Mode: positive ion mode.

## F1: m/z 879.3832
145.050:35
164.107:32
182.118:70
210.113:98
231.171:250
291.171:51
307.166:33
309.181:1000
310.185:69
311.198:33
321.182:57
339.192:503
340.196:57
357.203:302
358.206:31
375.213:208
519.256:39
No confident match or formula. Retention time: 0.9 min.

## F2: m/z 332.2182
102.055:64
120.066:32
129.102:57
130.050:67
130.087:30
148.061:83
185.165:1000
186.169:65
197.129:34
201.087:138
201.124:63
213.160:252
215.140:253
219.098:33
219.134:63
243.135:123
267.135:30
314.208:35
C15H30N3O5+; most likely C15H29N3O5 as [M+H]+. No structure assigned. Retention time: 0.7 min.
Assigned peaks: m/z 243.135 C11H19N2O4+ (C4H11NO lost) | m/z 219.134 C9H19N2O4+ (C6H11NO lost) | m/z 215.140 C10H19N2O3+ (C5H11NO2 lost) | m/z 213.160 C11H21N2O2+ (C4H9NO3 lost) | m/z 201.124 C9H17N2O3+ (C6H13NO2 lost) | m/z 201.087 C8H13N2O4+ (C7H17NO lost) | m/z 185.165 C10H21N2O+ (C5H9NO4 lost) | m/z 148.061 C5H10NO4+ (C10H20N2O lost) | m/z 130.050 C5H8NO3+ | m/z 129.102 C6H13N2O+ | m/z 102.055 C4H8NO2+

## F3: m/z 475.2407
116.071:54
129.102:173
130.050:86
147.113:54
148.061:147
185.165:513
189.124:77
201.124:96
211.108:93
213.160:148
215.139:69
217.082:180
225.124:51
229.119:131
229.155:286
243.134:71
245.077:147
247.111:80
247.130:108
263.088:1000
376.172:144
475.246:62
C20H35N4O9+; most likely C20H34N4O9 as [M+H]+. No structure assigned. Retention time: 0.7 min.
Assigned peaks: m/z 376.172 C15H26N3O8+ (C5H9NO lost) | m/z 263.088 C9H15N2O7+ | m/z 247.130 C10H19N2O5+ | m/z 247.111 C18H15O+ | m/z 245.077 C9H13N2O6+ | m/z 243.134 C11H19N2O4+ | m/z 229.155 C11H21N2O3+ | m/z 229.119 C10H17N2O4+ | m/z 225.124 C11H17N2O3+ | m/z 217.082 C8H13N2O5+ | m/z 215.139 C10H19N2O3+ | m/z 213.160 C11H21N2O2+ | m/z 211.108 C10H15N2O3+ | m/z 201.124 C9H17N2O3+ | m/z 189.124 C8H17N2O3+ | m/z 185.165 C10H21N2O+ | m/z 148.061 C5H10NO4+ | m/z 147.113 C6H15N2O2+ | m/z 130.050 C5H8NO3+ | m/z 129.102 C6H13N2O+ | m/z 116.071 C5H10NO2+

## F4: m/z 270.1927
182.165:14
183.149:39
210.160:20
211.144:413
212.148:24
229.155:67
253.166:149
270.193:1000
C12H24N5O2+; most likely C12H23N5O2 as [M+H]+. No structure assigned. Retention time: 0.8 min.
Candidates for C12H23N5O2 [M+H]+, with the chance of each: cyclo(L-Leu-Arg), CC(C)CC1NC(=O)C(CCCNC(=N)N)NC1=O: 0.42 | CCC(C)C1NC(=O)C(CCCNC(=N)N)NC1=O (in silico): 0.04 | something else: 0.54
Assigned peaks: m/z 270.193 C12H24N5O2+ precursor | m/z 253.166 C12H21N4O2+ (NH3 lost) | m/z 211.144 C11H19N2O2+ (CH5N3 lost) | m/z 210.160 C11H20N3O+ (CH4N2O lost) | m/z 183.149 C10H19N2O+ (C2H5N3O lost)

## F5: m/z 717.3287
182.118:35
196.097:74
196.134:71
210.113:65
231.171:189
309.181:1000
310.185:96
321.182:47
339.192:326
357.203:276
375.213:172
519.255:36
Unassigned. Retention time: 0.8 min.

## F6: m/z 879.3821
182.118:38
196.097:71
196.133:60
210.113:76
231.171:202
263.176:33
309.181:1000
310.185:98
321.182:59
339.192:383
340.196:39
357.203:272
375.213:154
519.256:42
No annotation. Retention time: 0.7 min.

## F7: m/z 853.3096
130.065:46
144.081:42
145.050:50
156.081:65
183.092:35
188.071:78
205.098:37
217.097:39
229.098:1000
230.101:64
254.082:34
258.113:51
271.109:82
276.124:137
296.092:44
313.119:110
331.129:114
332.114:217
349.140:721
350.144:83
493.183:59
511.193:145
No confident match or formula. Retention time: 0.7 min.

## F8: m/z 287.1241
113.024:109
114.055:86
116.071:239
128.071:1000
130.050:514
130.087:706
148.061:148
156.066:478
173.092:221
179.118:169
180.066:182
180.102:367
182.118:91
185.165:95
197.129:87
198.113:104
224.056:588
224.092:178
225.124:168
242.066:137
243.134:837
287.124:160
Ion formula C12H19N2O6+; adduct and structure open. Likely class: Carboxylic acids and derivatives. Retention time: 0.7 min.
Assigned peaks: m/z 287.124 C12H19N2O6+ precursor | m/z 243.134 C11H19N2O4+ (CO2 lost) | m/z 242.066 C10H12NO6+ (C2H7N lost) | m/z 225.124 C11H17N2O3+ (CH2O3 lost) | m/z 224.092 C11H14NO4+ (CH5NO2 lost) | m/z 224.056 C10H10NO5+ (C2H9NO lost) | m/z 198.113 C10H16NO3+ (C2H3NO3 lost) | m/z 197.129 C10H17N2O2+ (C2H2O4 lost) | m/z 182.118 C10H16NO2+ (C2H3NO4 lost) | m/z 180.102 C10H14NO2+ (C2H5NO4 lost) | m/z 180.066 C9H10NO3+ (C3H9NO3 lost) | m/z 179.118 C10H15N2O+ (C2H4O5 lost) | m/z 173.092 C7H13N2O3+ (C5H6O3 lost) | m/z 156.066 C7H10NO3+ (C5H9NO3 lost) | m/z 148.061 C5H10NO4+ (C7H9NO2 lost) | m/z 130.087 C6H12NO2+ (C6H7NO4 lost) | m/z 130.050 C5H8NO3+ (C7H11NO3 lost) | m/z 128.071 C6H10NO2+ (C6H9NO4 lost) | m/z 116.071 C5H10NO2+ (C7H9NO4 lost) | m/z 114.055 C5H8NO2+ (C7H11NO4 lost) | m/z 113.024 C5H5O3+ (C7H14N2O3 lost)

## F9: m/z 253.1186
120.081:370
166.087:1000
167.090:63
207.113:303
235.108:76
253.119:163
C12H16N2O4, [M+H]+: Ser-phe or an isomer (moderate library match). NC(CO)C(=O)NC(Cc1ccccc1)C(=O)O. Retention time: 0.8 min.
Assigned peaks: m/z 253.119 C12H17N2O4+ precursor | m/z 235.108 C12H15N2O3+ (H2O lost) | m/z 207.113 C11H15N2O2+ (CH2O2 lost) | m/z 166.087 C9H12NO2+ (C3H5NO2 lost)

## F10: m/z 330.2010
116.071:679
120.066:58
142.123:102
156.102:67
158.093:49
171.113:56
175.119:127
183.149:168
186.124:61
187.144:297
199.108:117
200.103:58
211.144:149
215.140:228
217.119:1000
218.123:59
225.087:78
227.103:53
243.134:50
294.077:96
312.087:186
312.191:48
C15H28N3O5+; most likely C15H27N3O5 as [M+H]+. No structure assigned. Retention time: 0.9 min.
Candidates for C15H27N3O5 [M+H]+, with the chance of each: Ile-Pro-Thr, CCC(C)C(N)C(=O)N1CCCC1C(=O)NC(C(=O)O)C(C)O: 0.24 | Leu-Pro-Thr, CC(C)CC(N)C(=O)N1CCCC1C(=O)NC(C(=O)O)C(C)O: 0.08 | something else: 0.68
Assigned peaks: m/z 312.191 C15H26N3O4+ (H2O lost) | m/z 243.134 C11H19N2O4+ (C4H9NO lost) | m/z 227.103 C10H15N2O4+ (C5H13NO lost) | m/z 217.119 C9H17N2O4+ (C6H11NO lost) | m/z 215.140 C10H19N2O3+ (C5H9NO2 lost) | m/z 211.144 C11H19N2O2+ (C4H9NO3 lost) | m/z 200.103 C8H14N3O3+ (C7H14O2 lost) | m/z 199.108 C9H15N2O3+ (C6H13NO2 lost) | m/z 187.144 C9H19N2O2+ (C6H9NO3 lost) | m/z 186.124 C8H16N3O2+ (C7H12O3 lost) | m/z 183.149 C10H19N2O+ (C5H9NO4 lost) | m/z 171.113 C8H15N2O2+ (C7H13NO3 lost) | m/z 158.093 C6H12N3O2+ (C9H16O3 lost) | m/z 156.102 C8H14NO2+ (C7H14N2O3 lost) | m/z 142.123 C8H16NO+ (C7H12N2O4 lost) | m/z 116.071 C5H10NO2+

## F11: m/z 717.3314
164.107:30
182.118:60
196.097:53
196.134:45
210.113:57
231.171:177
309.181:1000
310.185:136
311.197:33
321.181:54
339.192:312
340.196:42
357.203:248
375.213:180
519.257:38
Not annotated. Retention time: 0.7 min.

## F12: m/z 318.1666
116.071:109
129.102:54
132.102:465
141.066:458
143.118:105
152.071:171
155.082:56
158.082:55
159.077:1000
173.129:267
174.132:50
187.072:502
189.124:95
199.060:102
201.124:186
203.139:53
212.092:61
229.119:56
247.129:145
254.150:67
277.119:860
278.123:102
C13H24N3O6+; most likely C13H23N3O6 as [M+H]+. No structure assigned. Retention time: 0.9 min.
Assigned peaks: m/z 254.150 C12H20N3O3+ (CH2O2 + H2O lost) | m/z 247.129 C10H19N2O5+ (C3H5NO lost) | m/z 229.119 C10H17N2O4+ (C3H7NO2 lost) | m/z 212.092 C10H14NO4+ (C3H10N2O2 lost) | m/z 203.139 C9H19N2O3+ (C4H5NO3 lost) | m/z 201.124 C9H17N2O3+ (C4H7NO3 lost) | m/z 199.060 C9H11O5+ (C4H13N3O lost) | m/z 189.124 C8H17N2O3+ (C5H7NO3 lost) | m/z 187.072 C7H11N2O4+ (C6H13NO2 lost) | m/z 173.129 C8H17N2O2+ (C5H7NO4 lost) | m/z 159.077 C6H11N2O3+ (C7H13NO3 lost) | m/z 158.082 C7H12NO3+ (C6H12N2O3 lost) | m/z 155.082 C7H11N2O2+ (C6H13NO4 lost) | m/z 152.071 C8H10NO2+ (C5H14N2O4 lost) | m/z 143.118 C7H15N2O+ (C6H9NO5 lost) | m/z 141.066 C6H9N2O2+ (C7H15NO4 lost) | m/z 132.102 C6H14NO2+ (C7H10N2O4 lost) | m/z 129.102 C6H13N2O+ (C7H11NO5 lost) | m/z 116.071 C5H10NO2+

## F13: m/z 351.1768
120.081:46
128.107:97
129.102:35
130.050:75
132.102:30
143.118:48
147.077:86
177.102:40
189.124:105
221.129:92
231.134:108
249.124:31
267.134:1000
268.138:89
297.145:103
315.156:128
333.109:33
C14H27N2O8+; most likely C14H26N2O8 as [M+H]+. No structure assigned. Retention time: 0.7 min.
Assigned peaks: m/z 315.156 C14H23N2O6+ (2 H2O lost) | m/z 297.145 C14H21N2O5+ (3 H2O lost) | m/z 267.134 C13H19N2O4+ (CH8O4 lost) | m/z 231.134 C10H19N2O4+ (C4H8O4 lost) | m/z 221.129 C12H17N2O2+ (C2H10O6 lost) | m/z 189.124 C8H17N2O3+ (C6H10O5 lost) | m/z 177.102 C10H13N2O+ (C4H14O7 lost) | m/z 147.077 C5H11N2O3+ | m/z 143.118 C7H15N2O+ | m/z 130.050 C5H8NO3+ | m/z 128.107 C7H14NO+

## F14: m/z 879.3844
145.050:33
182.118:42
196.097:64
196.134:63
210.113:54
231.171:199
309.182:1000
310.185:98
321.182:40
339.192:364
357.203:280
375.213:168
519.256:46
No annotation. Retention time: 0.7 min.

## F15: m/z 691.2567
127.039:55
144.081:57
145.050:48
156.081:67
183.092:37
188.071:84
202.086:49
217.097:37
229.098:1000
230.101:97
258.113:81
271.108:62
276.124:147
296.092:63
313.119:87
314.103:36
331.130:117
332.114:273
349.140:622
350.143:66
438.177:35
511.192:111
C29H43N2O17+; most likely C29H42N2O17 as [M+H]+. No structure assigned. Retention time: 0.9 min.
Assigned peaks: m/z 511.192 C23H31N2O11+ (C6H12O6 lost) | m/z 349.140 C17H21N2O6+ | m/z 332.114 C17H18NO6+ | m/z 331.130 C17H19N2O5+ | m/z 313.119 C17H17N2O4+ | m/z 296.092 C17H14NO4+ | m/z 276.124 C15H18NO4+ | m/z 271.108 C15H15N2O3+ | m/z 258.113 C15H16NO3+ | m/z 229.098 C13H13N2O2+ | m/z 202.086 C12H12NO2+ | m/z 188.071 C11H10NO2+ | m/z 156.081 C11H10N+ | m/z 145.050 C6H9O4+ | m/z 144.081 C10H10N+ | m/z 127.039 C6H7O3+

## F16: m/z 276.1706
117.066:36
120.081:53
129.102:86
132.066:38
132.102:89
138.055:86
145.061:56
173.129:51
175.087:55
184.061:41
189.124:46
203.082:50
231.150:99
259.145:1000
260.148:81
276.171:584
Best ion formula, uncertain: C15H22N3O2+. Retention time: 0.7 min.
Candidates for C15H21N3O2 [M+H]+, with the chance of each: 3-(4-aminobutyl)-6-benzylpiperazine-2,5-dione, NCCCCC1NC(=O)C(Cc2ccccc2)NC1=O: 0.28 | something else: 0.72
Assigned peaks: m/z 276.171 C15H22N3O2+ precursor | m/z 259.145 C15H19N2O2+ (NH3 lost) | m/z 231.150 C14H19N2O+ (CH3NO lost) | m/z 203.082 C11H11N2O2+ (C4H11N lost) | m/z 175.087 C10H11N2O+ (C5H11NO lost) | m/z 173.129 C8H17N2O2+ (C7H5N lost) | m/z 138.055 C7H8NO2+ (C8H14N2 lost) | m/z 132.102 C6H14NO2+ (C9H8N2 lost) | m/z 129.102 C6H13N2O+ (C9H9NO lost)

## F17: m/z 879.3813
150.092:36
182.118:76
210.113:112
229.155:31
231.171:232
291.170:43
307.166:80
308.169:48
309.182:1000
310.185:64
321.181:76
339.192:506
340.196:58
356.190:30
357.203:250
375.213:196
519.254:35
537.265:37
Not annotated. Retention time: 1.0 min.

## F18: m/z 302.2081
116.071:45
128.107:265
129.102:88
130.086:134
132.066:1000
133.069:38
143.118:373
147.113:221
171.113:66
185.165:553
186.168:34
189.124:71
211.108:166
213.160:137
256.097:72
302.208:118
C14H28N3O4+; most likely C14H27N3O4 as [M+H]+. No structure assigned. Retention time: 0.7 min.
Assigned peaks: m/z 302.208 C14H28N3O4+ precursor | m/z 213.160 C11H21N2O2+ (C3H7NO2 lost) | m/z 189.124 C8H17N2O3+ (C6H11NO lost) | m/z 185.165 C10H21N2O+ (C4H7NO3 lost) | m/z 171.113 C8H15N2O2+ (C6H13NO2 lost) | m/z 147.113 C6H15N2O2+ (C8H13NO2 lost) | m/z 143.118 C7H15N2O+ (C7H13NO3 lost) | m/z 132.066 C5H10NO3+ (C9H18N2O lost) | m/z 130.086 C6H12NO2+ (C8H16N2O2 lost) | m/z 129.102 C6H13N2O+ (C8H15NO3 lost) | m/z 128.107 C7H14NO+ (C7H14N2O3 lost) | m/z 116.071 C5H10NO2+ (C9H18N2O2 lost)

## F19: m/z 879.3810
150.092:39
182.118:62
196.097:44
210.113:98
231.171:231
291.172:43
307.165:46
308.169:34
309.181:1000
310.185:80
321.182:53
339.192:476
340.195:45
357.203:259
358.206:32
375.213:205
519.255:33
No annotation. Retention time: 0.8 min.

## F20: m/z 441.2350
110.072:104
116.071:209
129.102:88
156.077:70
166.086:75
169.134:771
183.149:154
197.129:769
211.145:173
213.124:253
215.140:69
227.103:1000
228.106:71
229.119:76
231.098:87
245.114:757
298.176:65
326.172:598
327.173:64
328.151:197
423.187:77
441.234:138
C20H33N4O7+; most likely C20H32N4O7 as [M+H]+. No structure assigned. Retention time: 0.9 min.
Candidates for C20H32N4O7 [M+H]+, with the chance of each: CC(C)C(NC(=O)C1CCCN1)C(=O)NC(CCC(=O)O)C(=O)N1CCCC1C(=O)O (in silico): 0.22 | something else: 0.78
Assigned peaks: m/z 441.234 C20H33N4O7+ precursor | m/z 328.151 C14H22N3O6+ (C6H11NO lost) | m/z 326.172 C15H24N3O5+ (C5H9NO2 lost) | m/z 298.176 C14H24N3O4+ (C6H9NO3 lost) | m/z 245.114 C10H17N2O5+ (C10H16N2O2 lost) | m/z 231.098 C9H15N2O5+ | m/z 229.119 C10H17N2O4+ | m/z 227.103 C10H15N2O4+ | m/z 215.140 C10H19N2O3+ | m/z 213.124 C10H17N2O3+ | m/z 211.145 C11H19N2O2+ | m/z 197.129 C10H17N2O2+ | m/z 183.149 C10H19N2O+ | m/z 169.134 C9H17N2O+ | m/z 166.086 C9H12NO2+ | m/z 156.077 C6H10N3O2+ | m/z 129.102 C6H13N2O+ | m/z 116.071 C5H10NO2+ | m/z 110.072 C5H8N3+

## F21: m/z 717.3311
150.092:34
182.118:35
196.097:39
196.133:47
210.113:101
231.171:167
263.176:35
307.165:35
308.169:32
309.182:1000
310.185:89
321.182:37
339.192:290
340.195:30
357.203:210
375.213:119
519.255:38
Unassigned. Retention time: 0.9 min.

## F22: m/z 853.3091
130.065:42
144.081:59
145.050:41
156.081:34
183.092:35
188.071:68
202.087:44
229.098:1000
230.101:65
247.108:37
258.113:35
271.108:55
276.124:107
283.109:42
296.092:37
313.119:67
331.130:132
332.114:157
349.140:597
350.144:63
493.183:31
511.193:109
Not annotated. Retention time: 0.8 min.

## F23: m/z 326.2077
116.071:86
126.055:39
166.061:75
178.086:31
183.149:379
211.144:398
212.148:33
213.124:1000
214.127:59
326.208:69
C16H28N3O4+; most likely C16H27N3O4 as [M+H]+. No structure assigned. Retention time: 0.9 min.
Candidates for C16H27N3O4 [M+H]+, with the chance of each: Ile-Pro-Pro, CCC(C)C(N)C(=O)N1CCCC1C(=O)N1CCCC1C(=O)O: 0.47 | Leu-Pro-Pro, CC(C)CC(N)C(=O)N1CCCC1C(=O)N1CCCC1C(=O)O: 0.32 | something else: 0.21
Assigned peaks: m/z 326.208 C16H28N3O4+ precursor | m/z 213.124 C10H17N2O3+ (C6H11NO lost) | m/z 211.144 C11H19N2O2+ (C5H9NO2 lost) | m/z 183.149 C10H19N2O+ (C6H9NO3 lost) | m/z 166.061 C7H8N3O2+ (C9H20O2 lost) | m/z 116.071 C5H10NO2+

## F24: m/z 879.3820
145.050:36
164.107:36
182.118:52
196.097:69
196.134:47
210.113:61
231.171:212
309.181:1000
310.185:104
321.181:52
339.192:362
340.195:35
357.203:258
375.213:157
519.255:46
Not annotated. Retention time: 0.7 min.

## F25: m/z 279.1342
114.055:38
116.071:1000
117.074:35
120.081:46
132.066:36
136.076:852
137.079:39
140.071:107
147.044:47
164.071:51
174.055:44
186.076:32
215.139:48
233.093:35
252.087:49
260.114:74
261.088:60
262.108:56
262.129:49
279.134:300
C14H19N2O4+; most likely C14H18N2O4 as [M+H]+. No structure assigned. Likely class: Carboxylic acids and derivatives. Retention time: 0.7 min.
Candidates for C14H18N2O4 [M+H]+, with the chance of each: tyrosyl-proline, NC(Cc1ccc(O)cc1)C(=O)N1CCCC1C(=O)O: 0.11 | something else: 0.89
Assigned peaks: m/z 279.134 C14H19N2O4+ precursor | m/z 262.108 C14H16NO4+ (NH3 lost) | m/z 174.055 C10H8NO2+ (C4H11NO2 lost) | m/z 164.071 C9H10NO2+ (C5H9NO2 lost) | m/z 147.044 C9H7O2+ (C5H12N2O2 lost) | m/z 140.071 C7H10NO2+ (C7H9NO2 lost) | m/z 136.076 C8H10NO+ (C6H9NO3 lost) | m/z 116.071 C5H10NO2+ (C9H9NO2 lost)

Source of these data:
Species: Streptomyces mirabilis
Instrument: Q Exactive
Sample: strain: Streptomyces mirabilis; extract: methanol-water (1:1); material: culture supernatant; medium: R2A; method: C18 reverse phase, positive mode, Q Exactive
Dataset: Populus trees 153 microbial isolates
Repository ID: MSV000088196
